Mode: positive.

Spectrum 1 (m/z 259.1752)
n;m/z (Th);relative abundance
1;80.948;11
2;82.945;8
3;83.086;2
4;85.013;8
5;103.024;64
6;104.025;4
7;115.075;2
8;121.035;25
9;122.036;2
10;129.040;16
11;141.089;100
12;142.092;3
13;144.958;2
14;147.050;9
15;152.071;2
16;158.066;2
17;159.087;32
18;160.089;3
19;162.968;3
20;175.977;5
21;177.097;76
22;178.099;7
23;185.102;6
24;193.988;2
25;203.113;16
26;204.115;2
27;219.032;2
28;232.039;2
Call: No annotation. tR 67 s.

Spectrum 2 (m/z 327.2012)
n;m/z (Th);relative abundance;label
1;57.070;3;
2;73.029;2;
3;80.948;4;
4;83.086;10;C6H11+
5;87.044;12;C4H7O2+
6;89.060;100;C4H9O2+ from *CCOCCO
7;90.063;3;
8;107.070;2;
9;133.086;56;
10;134.089;2;
11;134.930;8;
12;152.940;23;
13;169.943;3;
14;173.079;2;
15;175.097;4;C8H15O4+ (loss of C6H16O4)
16;177.112;10;C8H17O4+ from *CCOCCOCCOCCO
17;183.959;3;
18;185.956;2;
19;190.992;11;
20;191.036;5;
21;209.003;29;
22;225.061;2;
23;227.014;7;
24;234.056;3;
25;270.132;2;
26;283.175;5;C12H27O7+ (loss of C2H4O)
27;291.124;5;
28;327.200;6;C14H31O8+ precursor
Call: [M+H]+ of C14H30O8: heptaethylene glycol, OCCOCCOCCOCCOCCOCCOCCO. Class: Organooxygen compounds. Confidence 1.00. tR 72 s.
Possible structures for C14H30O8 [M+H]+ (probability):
heptaethylene glycol, OCCOCCOCCOCCOCCOCCOCCO, p=100%
not listed, p=0%

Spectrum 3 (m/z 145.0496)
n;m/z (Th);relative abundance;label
1;53.039;2;C4H5+ (loss of C2H4O4)
2;55.018;5;C3H3O+ (loss of C3H6O3)
3;55.055;2;C4H7+ (loss of C2H2O4)
4;57.034;5;C3H5O+ (loss of C3H4O3)
5;69.034;11;C4H5O+ (loss of C2H4O3)
6;71.049;29;C4H7O+ (loss of C2H2O3)
7;81.034;11;C5H5O+ (loss of CH2O2 + H2O)
8;83.013;2;
9;83.086;1;
10;84.960;9;
11;85.029;16;C4H5O2+ (loss of C2H4O2)
12;86.060;3;
13;89.041;1;
14;97.028;13;C5H5O2+ (loss of CH4O2)
15;99.044;100;C5H7O2+ (loss of CH2O2)
16;100.024;2;
17;100.047;3;
18;100.076;3;
19;101.023;1;C4H5O3+ (loss of C2H4O)
20;102.970;2;
21;109.029;4;
22;114.055;1;
23;115.039;1;C5H7O3+ (loss of CH2O)
24;122.019;8;
25;127.039;29;C6H7O3+ (loss of H2O)
26;128.019;3;
27;128.042;1;
28;145.050;22;C6H9O4+ precursor
Call: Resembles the [M+H-H2O]+ spectrum of Monomethyl glutaric acid (COC(=O)CCCC(=O)O, m/z 129.0546); the precursor differs by +O. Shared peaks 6, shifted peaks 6. Ion formula C6H9O4+. Most simply an extra oxygen (hydroxylated or oxidized form), position undetermined. The scaffold is a hypothesis. tR 72 s.

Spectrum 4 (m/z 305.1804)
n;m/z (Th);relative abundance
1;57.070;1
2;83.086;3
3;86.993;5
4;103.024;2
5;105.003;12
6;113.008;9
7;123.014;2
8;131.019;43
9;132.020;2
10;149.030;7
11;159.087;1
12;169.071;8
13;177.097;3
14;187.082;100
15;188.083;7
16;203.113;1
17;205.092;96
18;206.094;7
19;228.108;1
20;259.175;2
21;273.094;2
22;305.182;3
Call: No confident match or formula. tR 73 s.

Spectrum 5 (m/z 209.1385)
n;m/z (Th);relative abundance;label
1;59.050;100;C3H7O+ (loss of C6H14O4)
2;60.053;2;
3;89.060;58;C4H9O2+ (loss of C5H12O3)
4;90.063;1;
5;103.075;85;C5H11O2+ (loss of C4H10O3)
6;104.079;2;
7;121.086;2;
8;133.086;17;
9;147.102;4;C7H15O3+ (loss of C2H6O2)
10;165.112;2;
11;209.138;5;C9H21O5+ precursor
Call: The ion is C9H21O5+. Confidence 1.00. tR 75 s.

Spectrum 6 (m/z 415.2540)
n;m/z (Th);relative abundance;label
1;73.029;2;
2;80.948;1;
3;87.044;5;C4H7O2+
4;89.060;100;C4H9O2+
5;90.063;1;
6;107.071;2;C4H11O3+
7;131.070;2;C6H11O3+
8;133.086;52;
9;134.089;1;
10;177.112;11;C8H17O4+
11;221.138;1;C10H21O5+ (loss of C8H18O5)
12;279.016;4;
13;297.026;4;
14;314.991;1;
15;371.229;2;C16H35O9+ (loss of C2H4O)
Call: Tentative: Nonaethylene glycol (C18H38O10, [M+H]+), OCCOCCOCCOCCOCCOCCOCCOCCOCCO, or a close isomer. tR 76 s.

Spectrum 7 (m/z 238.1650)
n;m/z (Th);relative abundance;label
1;57.070;4;C4H9+ (loss of C6H15NO5)
2;71.049;3;
3;83.086;2;
4;86.096;1;
5;87.044;21;C4H7O2+ (loss of C6H17NO3)
6;89.060;23;C4H9O2+ (loss of C6H15NO3)
7;97.065;1;
8;99.044;2;
9;101.096;1;
10;107.070;1;
11;115.075;100;C6H11O2+ (loss of C4H13NO3)
12;116.079;3;
13;131.070;8;
14;133.086;23;
15;141.089;2;
16;203.128;27;C10H19O4+ (loss of H2O + NH3)
17;204.131;1;
18;221.139;2;
Call: Likely formula C10H20O5 ([M+NH4]+, ion C10H24NO5+). Confidence 0.99. tR 90 s.
Possible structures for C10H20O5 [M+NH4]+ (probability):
4-[2-[2-(2-hydroxyethoxy)ethoxy]ethoxy]butan-2-one, CC(=O)CCOCCOCCOCCO, p=41%
2-[2-[2-(2-ethenoxyethoxy)ethoxy]ethoxy]ethanol, C=COCCOCCOCCOCCO, p=13%
not listed, p=46%

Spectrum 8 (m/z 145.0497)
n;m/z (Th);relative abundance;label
1;53.039;2;C4H5+ (loss of C2H4O4)
2;55.018;5;C3H3O+ (loss of C3H6O3)
3;55.055;2;C4H7+ (loss of C2H2O4)
4;56.965;2;
5;57.034;5;C3H5O+ (loss of C3H4O3)
6;69.034;12;C4H5O+ (loss of C2H4O3)
7;71.049;31;C4H7O+ (loss of C2H2O3)
8;81.034;10;C5H5O+ (loss of CH2O2 + H2O)
9;83.013;2;
10;84.960;24;
11;85.029;16;C4H5O2+ (loss of C2H4O2)
12;86.060;2;
13;88.076;1;
14;97.008;1;
15;97.028;13;C5H5O2+ (loss of CH4O2)
16;99.044;100;C5H7O2+ (loss of CH2O2)
17;100.024;1;
18;100.047;3;
19;100.076;4;
20;102.970;5;
21;109.029;5;
22;115.039;2;C5H7O3+ (loss of CH2O)
23;120.981;2;
24;121.966;3;
25;122.019;18;
26;127.039;31;C6H7O3+ (loss of H2O)
27;128.019;2;
28;145.050;23;C6H9O4+ precursor
Call: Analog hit: Monomethyl glutaric acid | COC(=O)CCCC(=O)O | [M+H-H2O]+ | delta +15.9949 | +O. 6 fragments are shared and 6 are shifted. That gives C6H9O4+. The formula is firmer than the structure. tR 94 s.

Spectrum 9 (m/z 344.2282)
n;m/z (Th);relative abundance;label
1;73.065;1;
2;87.044;3;
3;89.060;100;C4H9O2+ from *CCOCCO
4;90.063;2;
5;107.070;1;
6;131.070;1;
7;133.086;64;
8;134.089;2;
9;177.112;14;C8H17O4+ from *CCOCCOCCOCCO
10;221.138;2;
11;239.149;3;
12;283.174;2;
13;327.201;24;C14H31O8+ (loss of NH3)
14;328.204;2;
Call: [M+NH4]+ of C14H30O8: heptaethylene glycol, OCCOCCOCCOCCOCCOCCOCCO. Confidence 0.96. tR 100 s.
Possible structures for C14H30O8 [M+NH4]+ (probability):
heptaethylene glycol, OCCOCCOCCOCCOCCOCCOCCO, p=96%
not listed, p=4%

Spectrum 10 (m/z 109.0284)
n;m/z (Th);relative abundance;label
1;53.039;9;C4H5+ (loss of C2O2)
2;54.043;1;
3;55.055;1;
4;56.965;4;
5;67.055;8;
6;79.054;2;
7;81.034;100;C5H5O+ (loss of CO)
8;81.070;3;
9;82.037;3;
10;86.007;2;
11;87.004;13;
12;96.009;1;
13;100.024;2;
14;105.003;3;
15;109.028;31;C6H5O2+ precursor
Call: The ion is C6H5O2+. Confidence 1.00. tR 101 s.
Possible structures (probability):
1,4-benzoquinone, O=C1C=CC(=O)C=C1 as [M+H]+, p=27%
5-Hydroxymethyl-2-furancarboxaldehyde, O=Cc1ccc(CO)o1 as [M+H-H2O]+, p=10%
1,2-Benzoquinone, O=C1C=CC=CC1=O as [M+H]+, p=6%
not listed, p=57%

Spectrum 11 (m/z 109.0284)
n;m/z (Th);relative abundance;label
1;51.023;1;
2;53.039;10;C4H5+ (loss of C2O2)
3;54.042;1;
4;55.055;1;
5;56.965;3;
6;67.055;9;
7;77.999;2;
8;79.054;2;
9;81.034;100;C5H5O+ (loss of CO)
10;81.070;5;
11;82.037;3;
12;86.007;3;
13;87.004;20;
14;96.009;2;
15;100.024;1;
16;105.003;2;
17;109.028;31;C6H5O2+ precursor
Call: The ion is C6H5O2+. Confidence 1.00. tR 113 s.
Possible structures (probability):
1,4-benzoquinone, O=C1C=CC(=O)C=C1 as [M+H]+, p=27%
5-Hydroxymethyl-2-furancarboxaldehyde, O=Cc1ccc(CO)o1 as [M+H-H2O]+, p=10%
1,2-Benzoquinone, O=C1C=CC=CC1=O as [M+H]+, p=6%
not listed, p=57%

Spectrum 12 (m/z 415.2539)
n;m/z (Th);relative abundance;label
1;72.081;1;
2;73.029;1;
3;73.065;1;
4;86.096;1;
5;87.044;5;C4H7O2+
6;89.060;100;C4H9O2+
7;90.063;2;
8;99.044;23;
9;107.070;2;C4H11O3+
10;117.055;4;
11;123.117;1;
12;131.070;2;C6H11O3+
13;133.086;52;
14;134.089;1;
15;161.081;2;
16;177.112;11;C8H17O4+
17;195.123;1;C8H19O5+
18;216.123;4;
19;221.139;1;C10H21O5+ (loss of C8H18O5)
20;415.254;1;C18H39O10+ precursor
Call: Tentative: Nonaethylene glycol (C18H38O10, [M+H]+), OCCOCCOCCOCCOCCOCCOCCOCCOCCO, or a close isomer. tR 114 s.

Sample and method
Source given for the study: environmental samples
Acquired on: Q Exactive
Preparation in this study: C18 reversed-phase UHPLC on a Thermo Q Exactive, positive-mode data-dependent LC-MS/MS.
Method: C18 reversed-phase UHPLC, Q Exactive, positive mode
Dataset: EMP 500 Metabolomics
